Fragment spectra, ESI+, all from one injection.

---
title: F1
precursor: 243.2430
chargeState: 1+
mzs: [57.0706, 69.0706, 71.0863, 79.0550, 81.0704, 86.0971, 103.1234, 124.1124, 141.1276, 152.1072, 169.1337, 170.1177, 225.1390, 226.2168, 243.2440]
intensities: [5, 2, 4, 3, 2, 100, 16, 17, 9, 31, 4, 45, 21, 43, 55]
assignment: ["C4H9+", null, null, null, null, "C5H12N+", "C5H15N2+", "C8H14N+", "C9H17O+", null, null, null, null, "C14H28NO+", "precursor"]
Interpretation: Ion C14H31N2O+, likely [M+H]+ of C14H30N2O; structure open. Likely class: Fatty Acyls. tR 10.1 min.

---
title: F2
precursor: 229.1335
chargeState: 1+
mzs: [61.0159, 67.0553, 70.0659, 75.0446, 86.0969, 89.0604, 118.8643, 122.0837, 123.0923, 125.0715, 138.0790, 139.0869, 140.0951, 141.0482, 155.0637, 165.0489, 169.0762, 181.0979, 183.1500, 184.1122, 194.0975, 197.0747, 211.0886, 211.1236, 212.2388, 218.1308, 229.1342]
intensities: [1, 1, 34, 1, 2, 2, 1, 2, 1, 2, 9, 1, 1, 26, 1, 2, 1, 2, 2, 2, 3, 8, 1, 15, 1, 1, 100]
assignment: [null, null, "C4H8N+", null, "C5H12N+", null, null, null, null, "C6H9N2O+", "C7H10N2O+•", null, null, null, null, null, null, null, null, "C13H14N+", "C14H12N+", null, null, "C14H15N2+", null, null, "precursor"]
Interpretation: Ion C14H17N2O+, likely [M+H]+ of C14H16N2O; structure open. tR 10.1 min.

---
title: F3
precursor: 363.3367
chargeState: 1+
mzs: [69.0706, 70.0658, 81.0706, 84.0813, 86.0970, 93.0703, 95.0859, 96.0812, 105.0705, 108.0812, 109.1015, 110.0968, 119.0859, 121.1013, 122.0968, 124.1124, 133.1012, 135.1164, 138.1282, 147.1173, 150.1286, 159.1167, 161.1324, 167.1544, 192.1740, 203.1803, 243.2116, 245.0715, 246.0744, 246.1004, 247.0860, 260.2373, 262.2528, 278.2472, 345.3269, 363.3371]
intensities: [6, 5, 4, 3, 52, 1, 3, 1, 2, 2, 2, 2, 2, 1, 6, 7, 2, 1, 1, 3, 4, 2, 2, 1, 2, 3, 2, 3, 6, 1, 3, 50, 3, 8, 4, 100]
assignment: ["C5H9+", "C4H8N+", "C6H9+", "C5H10N+", "C5H12N+", null, "C7H11+", null, null, null, "C8H13+", null, null, null, "C8H12N+", "C8H14N+", null, null, null, "C11H15+", "C10H16N+", null, null, null, null, "C15H23+", null, null, null, null, null, null, null, null, "C23H41N2+", "precursor"]
Interpretation: Ion formula C23H43N2O+; adduct and structure open. tR 10.2 min.

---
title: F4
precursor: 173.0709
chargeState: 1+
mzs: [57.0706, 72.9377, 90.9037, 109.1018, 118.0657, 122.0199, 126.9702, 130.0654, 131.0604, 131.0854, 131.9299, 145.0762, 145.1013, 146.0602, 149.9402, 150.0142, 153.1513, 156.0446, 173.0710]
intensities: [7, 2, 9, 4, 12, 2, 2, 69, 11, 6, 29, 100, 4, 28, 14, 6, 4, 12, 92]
assignment: [null, null, null, null, "C8H8N+", null, null, "C9H8N+", "C8H7N2+", null, null, "C9H9N2+", null, "C9H8NO+", null, null, null, "C10H6NO+", "precursor"]
Interpretation: Ion formula C10H9N2O+; adduct and structure open. tR 10.2 min.

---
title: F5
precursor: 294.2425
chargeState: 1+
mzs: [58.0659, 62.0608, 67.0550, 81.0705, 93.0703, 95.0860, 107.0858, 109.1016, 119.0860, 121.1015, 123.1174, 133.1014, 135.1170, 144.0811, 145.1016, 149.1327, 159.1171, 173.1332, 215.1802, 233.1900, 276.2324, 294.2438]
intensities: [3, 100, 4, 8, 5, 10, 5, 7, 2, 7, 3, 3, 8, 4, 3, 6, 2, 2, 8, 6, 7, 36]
assignment: [null, "C2H8NO+", "C5H7+", "C6H9+", "C7H9+", "C7H11+", "C8H11+", "C8H13+", null, "C9H13+", null, null, "C10H15+", null, null, "C11H17+", null, null, "C16H23+", null, "C18H30NO+", "precursor"]
Interpretation: Level 3: NAE 16:3 | C18H31NO2 | [M+H]+. tR 10.2 min.

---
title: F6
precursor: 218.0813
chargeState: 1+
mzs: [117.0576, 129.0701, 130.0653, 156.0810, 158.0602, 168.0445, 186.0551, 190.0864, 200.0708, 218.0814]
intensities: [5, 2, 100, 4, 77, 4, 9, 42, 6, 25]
assignment: [null, null, "C9H8N+", null, "C10H8NO+", "C11H6NO+", "C11H8NO2+", "C11H12NO2+", "C12H10NO2+", "precursor"]
Interpretation: Ion C12H12NO3+, likely [M+H]+ of C12H11NO3; structure open. Likely class: Indoles and derivatives. tR 10.1 min.
Candidates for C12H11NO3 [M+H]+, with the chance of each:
methyl 3-(1H-indol-3-yl)-2-oxopropanoate, COC(=O)C(=O)Cc1c[nH]c2ccccc12 45%
methyl (E)-3-hydroxy-2-(1H-indol-3-yl)prop-2-enoate, COC(=O)C(=CO)c1c[nH]c2ccccc12 10%
methyl 2-(2-formyl-1H-indol-3-yl)acetate, COC(=O)Cc1c(C=O)[nH]c2ccccc12 4%
something else 41%

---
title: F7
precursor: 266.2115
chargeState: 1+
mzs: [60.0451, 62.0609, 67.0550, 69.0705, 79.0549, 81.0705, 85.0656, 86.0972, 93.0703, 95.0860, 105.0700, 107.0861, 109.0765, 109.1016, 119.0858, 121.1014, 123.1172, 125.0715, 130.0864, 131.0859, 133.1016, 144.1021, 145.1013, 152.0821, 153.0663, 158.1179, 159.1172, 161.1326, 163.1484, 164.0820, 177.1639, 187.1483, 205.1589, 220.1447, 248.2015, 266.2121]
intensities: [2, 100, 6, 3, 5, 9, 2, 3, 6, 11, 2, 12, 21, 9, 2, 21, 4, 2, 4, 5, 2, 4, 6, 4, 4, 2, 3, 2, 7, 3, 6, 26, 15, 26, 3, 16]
assignment: [null, "C2H8NO+", "C5H7+", null, "C6H7+", "C6H9+", null, null, "C7H9+", "C7H11+", null, "C8H11+", null, "C8H13+", null, "C9H13+", "C9H15+", null, null, "C10H11+", null, null, "C11H13+", null, null, null, null, null, "C12H19+", null, "C13H21+", "C14H19+", "C14H21O+", null, null, "precursor"]
Interpretation: [M+H]+ of NAE 14:3, C16H27NO2 (rule-based lipid annotation). tR 10.1 min.

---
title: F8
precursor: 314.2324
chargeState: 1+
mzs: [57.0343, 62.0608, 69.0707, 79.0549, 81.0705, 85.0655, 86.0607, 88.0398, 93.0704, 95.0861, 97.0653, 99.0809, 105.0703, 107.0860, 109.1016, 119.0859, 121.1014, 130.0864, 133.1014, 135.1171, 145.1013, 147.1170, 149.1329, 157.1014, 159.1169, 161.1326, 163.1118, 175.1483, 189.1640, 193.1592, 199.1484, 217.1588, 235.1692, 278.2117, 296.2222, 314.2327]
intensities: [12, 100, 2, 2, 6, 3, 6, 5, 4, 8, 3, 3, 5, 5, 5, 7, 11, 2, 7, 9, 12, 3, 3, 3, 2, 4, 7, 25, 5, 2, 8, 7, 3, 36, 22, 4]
assignment: ["C3H5O+", "C2H8NO+", null, null, "C6H9+", null, "C4H8NO+", "C3H6NO2+", "C7H9+", "C7H11+", null, null, "C8H9+", "C8H11+", "C8H13+", "C9H11+", "C9H13+", null, "C10H13+", "C10H15+", "C11H13+", null, null, null, null, "C12H17+", "C11H15O+", null, "C14H21+", null, "C15H19+", "C15H21O+", null, "C17H28NO2+", null, "precursor"]
Interpretation: Ion formula C17H32NO4+; adduct and structure open. tR 10.1 min.

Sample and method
Organism or sample type: Caenorhabditis elegans
Acquired on: Q Exactive HF
Sample: material: spent medium (exo-metabolome); genotype: glo-1 null mutant; method: MS2 acquisition: top5
Study: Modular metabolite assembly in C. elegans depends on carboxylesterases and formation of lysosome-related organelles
Keywords: metabolomics, C. elegans, carboxylesterase, biosynthesis, Lysosome related organelles, Gut granules
Accession: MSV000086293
